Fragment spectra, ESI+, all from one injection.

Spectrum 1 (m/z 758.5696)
184.073 31 "C5H15NO4P+"
369.352 12 "C27H45+"
370.356 1
371.359 1
439.372 1
467.408 9 "C29H55O4+"
495.439 5 "C31H59O4+"
523.470 5 "C33H63O4+"
551.501 3 "C35H67O4+"
658.650 1
663.572 4
685.551 22 "C40H78O6P+"
721.623 27
740.664 25
750.556 7
750.672 60
758.567 100 "precursor"
Annotation: Fragments are those of a phosphatidylcholine. Mass fits PC 34:2, C42H80NO8P, as [M+H]+. tR 592 s.

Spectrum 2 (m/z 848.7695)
239.237 3
263.237 3
313.273 3
523.471 4
547.470 5 "C35H63O4+"
549.484 91 "C35H65O4+"
551.500 81 "C35H67O4+"
575.500 100 "C37H67O4+"
577.516 53 "C37H69O4+"
603.532 39 "C39H71O4+"
822.751 5 "C51H100NO6+"
831.740 7 "C53H99O6+"
846.046 4
848.763 93 "precursor"
Annotation: Lipid: TG 50:2 (C53H98O6, [M+NH4]+). tR 626 s.

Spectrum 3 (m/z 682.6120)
135.117 2
147.117 2
149.023 3
161.132 3
279.232 4 "C18H31O2+"
297.243 17 "C18H33O3+"
365.320 2
367.336 6 "C27H43+"
369.352 100 "C27H45+"
370.354 8
371.357 5
383.332 20 "C27H43O+"
391.285 5
413.267 10
478.388 14
665.584 20 "C45H77O3+"
682.612 18 "precursor"
Annotation: Lipid CE 18:2;O (C45H76O3, [M+NH4]+); chains and positions are not fixed. tR 580 s.

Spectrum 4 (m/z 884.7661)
563.502 3 "C36H67O4+"
573.485 22 "C37H65O4+"
575.501 65 "C37H67O4+"
577.515 6 "C37H69O4+"
580.826 5
581.834 3
585.486 5 "C38H65O4+"
587.502 12 "C38H67O4+"
589.517 9 "C38H69O4+"
597.484 5 "C39H65O4+"
599.501 46 "C39H67O4+"
601.516 23 "C39H69O4+"
612.885 2
855.738 6 "C55H99O6+"
866.826 6
867.738 8 "C56H99O6+"
872.764 2
884.767 100 "precursor"
Annotation: triacylglycerol; TG 53:5; C56H98O6; [M+NH4]+. tR 613 s.

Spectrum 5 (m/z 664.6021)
360.350 2
367.335 8 "C27H43+"
369.351 100 "C27H45+"
383.330 5 "C27H43O+"
384.333 8
640.626 13
646.646 3
647.573 12 "C45H75O2+"
664.601 22 "precursor"
Annotation: cholesteryl ester; CE 18:3; C45H74O2; [M+NH4]+. tR 556 s.

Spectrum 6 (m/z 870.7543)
261.221 8 "C18H29O+"
263.237 4 "C18H31O+"
313.273 3
317.247 3
337.273 3
547.470 4 "C35H63O4+"
571.470 27 "C37H63O4+"
573.484 82 "C37H65O4+"
575.500 72 "C37H67O4+"
577.515 3
597.484 69 "C39H65O4+"
599.500 51 "C39H67O4+"
601.516 10 "C39H69O4+"
625.517 4 "C41H69O4+"
835.714 10 "C55H95O5+"
853.723 69 "C55H97O6+"
867.962 5
870.747 100 "precursor"
Annotation: Lipid: TG 52:5 (C55H96O6, [M+NH4]+). tR 603 s.

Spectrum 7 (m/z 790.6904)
261.221 1 "C18H29O+"
491.409 9 "C31H55O4+"
493.424 13 "C31H57O4+"
495.440 11 "C31H59O4+"
517.424 8 "C33H57O4+"
519.440 3 "C33H59O4+"
521.455 1 "C33H61O4+"
545.455 9 "C35H61O4+"
547.470 3 "C35H63O4+"
549.487 1 "C35H65O4+"
573.487 7 "C37H65O4+"
575.502 5 "C37H67O4+"
601.517 6 "C39H69O4+"
603.533 2 "C39H71O4+"
755.649 1 "C49H87O5+"
773.662 4 "C49H89O6+"
788.159 1
790.691 100 "precursor"
Annotation: [M+NH4]+ of TG 46:3, C49H88O6 (rule-based lipid annotation). tR 582 s.

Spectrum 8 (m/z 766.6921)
102.129 3 "C6H16N+"
184.073 7
369.351 2 "C27H45+"
467.409 22 "C29H55O4+"
493.424 24 "C31H57O4+"
495.439 7 "C31H59O4+"
521.455 10 "C33H61O4+"
523.470 4 "C33H63O4+"
549.486 7 "C35H65O4+"
551.501 3 "C35H67O4+"
577.519 13 "C37H69O4+"
685.550 4
721.620 6
740.669 5
750.562 2
750.672 14
758.568 38
766.691 100 "precursor"
Annotation: Lipid: TG 44:1 (C47H88O6, [M+NH4]+). tR 593 s.

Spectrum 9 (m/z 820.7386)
521.453 80 "C33H61O4+"
523.470 39 "C33H63O4+"
547.469 62 "C35H63O4+"
549.485 52 "C35H65O4+"
575.501 67 "C37H67O4+"
577.517 17 "C37H69O4+"
603.533 25 "C39H71O4+"
803.709 5 "C51H95O6+"
818.105 3
820.732 100 "precursor"
Annotation: triacylglycerol; TG 48:2; C51H94O6; [M+NH4]+. tR 607 s.

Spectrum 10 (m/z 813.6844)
184.073 60 "C5H15NO4P+"
369.349 7
479.409 5
481.423 7
491.338 5
492.402 5
505.423 4
519.442 4
521.457 4
575.495 5
602.508 3
723.498 4
743.618 13 "C46H84N2O3P+"
761.631 5 "C46H86N2O4P+"
778.684 65
782.565 100
782.699 13
813.681 78 "precursor"
Annotation: Lipid: SM 42:2;O2 (C47H93N2O6P, [M+H]+). tR 587 s.

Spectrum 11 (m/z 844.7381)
313.273 1 "C19H37O3+"
521.455 2 "C33H61O4+"
523.471 9 "C33H63O4+"
545.455 6 "C35H61O4+"
547.471 10 "C35H63O4+"
549.487 11 "C35H65O4+"
551.501 1 "C35H67O4+"
571.471 9 "C37H63O4+"
573.486 5 "C37H65O4+"
575.502 4 "C37H67O4+"
577.517 4 "C37H69O4+"
599.502 9 "C39H67O4+"
601.517 1 "C39H69O4+"
603.531 1 "C39H71O4+"
809.697 1 "C53H93O5+"
827.710 7 "C53H95O6+"
835.747 4
844.734 100 "precursor"
Annotation: Lipid: TG 50:4 (C53H94O6, [M+NH4]+). tR 608 s.

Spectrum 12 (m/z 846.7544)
263.237 7 "C18H31O+"
265.253 3
285.243 2
339.289 2
547.469 86 "C35H63O4+"
549.484 100 "C35H65O4+"
551.504 3
573.484 66 "C37H65O4+"
575.500 64 "C37H67O4+"
577.516 3
601.515 92 "C39H69O4+"
603.530 9 "C39H71O4+"
811.714 5 "C53H95O5+"
829.724 33 "C53H97O6+"
844.040 6
846.748 87 "precursor"
Annotation: Level 3: TG 50:3 | C53H96O6 | [M+NH4]+. Only the total of carbons and double bonds is known. tR 610 s.

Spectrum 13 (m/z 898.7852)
261.222 8 "C18H29O+"
263.237 6 "C18H31O+"
265.253 4 "C18H33O+"
337.274 4
339.289 7 "C21H39O3+"
575.502 21 "C37H67O4+"
577.516 5 "C37H69O4+"
597.486 5 "C39H65O4+"
599.499 100 "C39H67O4+"
601.514 84 "C39H69O4+"
603.530 54 "C39H71O4+"
625.517 23 "C41H69O4+"
627.532 4 "C41H71O4+"
863.745 15 "C57H99O5+"
877.720 4
881.753 85 "C57H101O6+"
895.904 8
898.778 98 "precursor"
Annotation: Lipid: TG 54:5 (C57H100O6, [M+NH4]+). tR 618 s.

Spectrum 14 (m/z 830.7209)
263.237 3
519.440 50 "C33H59O4+"
521.456 100 "C33H61O4+"
523.470 4
533.458 2
535.472 3
545.455 28 "C35H61O4+"
547.472 40 "C35H63O4+"
549.486 2
559.472 2
573.487 42 "C37H65O4+"
575.502 25 "C37H67O4+"
601.518 51 "C39H69O4+"
801.695 7 "C51H93O6+"
818.722 51
830.720 40 "precursor"
Annotation: The ion is C52H96NO6+. Likely class: Glycerolipids. tR 595 s.

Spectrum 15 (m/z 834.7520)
263.237 1
535.471 10 "C34H63O4+"
537.487 19 "C34H65O4+"
547.472 3 "C35H63O4+"
549.486 4 "C35H65O4+"
561.487 19 "C36H65O4+"
563.502 6 "C36H67O4+"
575.502 17 "C37H67O4+"
577.516 2 "C37H69O4+"
589.518 4 "C38H69O4+"
603.533 1 "C39H71O4+"
817.730 1 "C52H97O6+"
834.751 100 "precursor"
Annotation: triacylglycerol; TG 49:2; C52H96O6; [M+NH4]+. Sum composition; the individual chains are not resolved. tR 617 s.

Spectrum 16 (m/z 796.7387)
369.351 13 "C27H45+"
495.438 4 "C31H59O4+"
523.470 93 "C33H63O4+"
551.501 44 "C35H67O4+"
579.531 2
662.585 4
796.736 100 "precursor"
Annotation: triacylglycerol; TG 46:0; C49H94O6; [M+NH4]+. tR 624 s.

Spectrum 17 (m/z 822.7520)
369.351 19 "C27H45+"
523.471 41 "C33H63O4+"
549.487 53 "C35H65O4+"
551.502 8 "C35H67O4+"
577.518 32 "C37H69O4+"
688.600 4
822.751 100 "precursor"
Annotation: triacylglycerol; TG 48:1; C51H96O6; [M+NH4]+. tR 625 s.

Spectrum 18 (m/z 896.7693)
261.221 7 "C18H29O+"
263.237 4 "C18H31O+"
337.273 4 "C21H37O3+"
339.289 4 "C21H39O3+"
573.486 4 "C37H65O4+"
575.501 4 "C37H67O4+"
597.484 68 "C39H65O4+"
599.499 88 "C39H67O4+"
601.514 64 "C39H69O4+"
603.529 3
623.499 3
625.517 4 "C41H69O4+"
861.731 11 "C57H97O5+"
875.706 11
878.714 5
879.738 85 "C57H99O6+"
893.894 5
896.763 100 "precursor"
Annotation: [M+NH4]+ of TG 54:6, C57H98O6 (rule-based lipid annotation). tR 606 s.

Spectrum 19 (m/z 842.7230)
261.221 2 "C18H29O+"
519.440 3 "C33H59O4+"
521.454 3 "C33H61O4+"
543.439 3 "C35H59O4+"
545.456 19 "C35H61O4+"
547.471 22 "C35H63O4+"
571.470 4 "C37H63O4+"
573.485 2 "C37H65O4+"
575.503 1 "C37H67O4+"
597.487 18 "C39H65O4+"
599.501 6 "C39H67O4+"
601.517 1 "C39H69O4+"
799.677 2 "C51H91O6+"
807.683 2 "C53H91O5+"
813.682 1
816.705 18 "C51H94NO6+"
825.694 13 "C53H93O6+"
842.719 100 "precursor"
Annotation: The ion is C53H96NO6+. Likely class: Glycerolipids. tR 587 s.

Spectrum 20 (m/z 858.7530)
337.274 1 "C21H37O3+"
339.290 1 "C21H39O3+"
537.487 1 "C34H65O4+"
547.470 9 "C35H63O4+"
549.486 12 "C35H65O4+"
559.471 7 "C36H63O4+"
561.487 15 "C36H65O4+"
563.502 7 "C36H67O4+"
573.486 8 "C37H65O4+"
575.501 7 "C37H67O4+"
577.519 1 "C37H69O4+"
585.486 3 "C38H65O4+"
587.502 2 "C38H67O4+"
599.502 9 "C39H67O4+"
601.517 22 "C39H69O4+"
840.813 1
841.725 6 "C54H97O6+"
858.751 100 "precursor"
Annotation: Lipid: TG 51:4 (C54H96O6, [M+NH4]+). tR 611 s.

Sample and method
Sample origin: Homo sapiens
Study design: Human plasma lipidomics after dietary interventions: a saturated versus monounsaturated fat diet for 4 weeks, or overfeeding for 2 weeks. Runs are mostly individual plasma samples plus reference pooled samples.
Run details: material: plasma
Study: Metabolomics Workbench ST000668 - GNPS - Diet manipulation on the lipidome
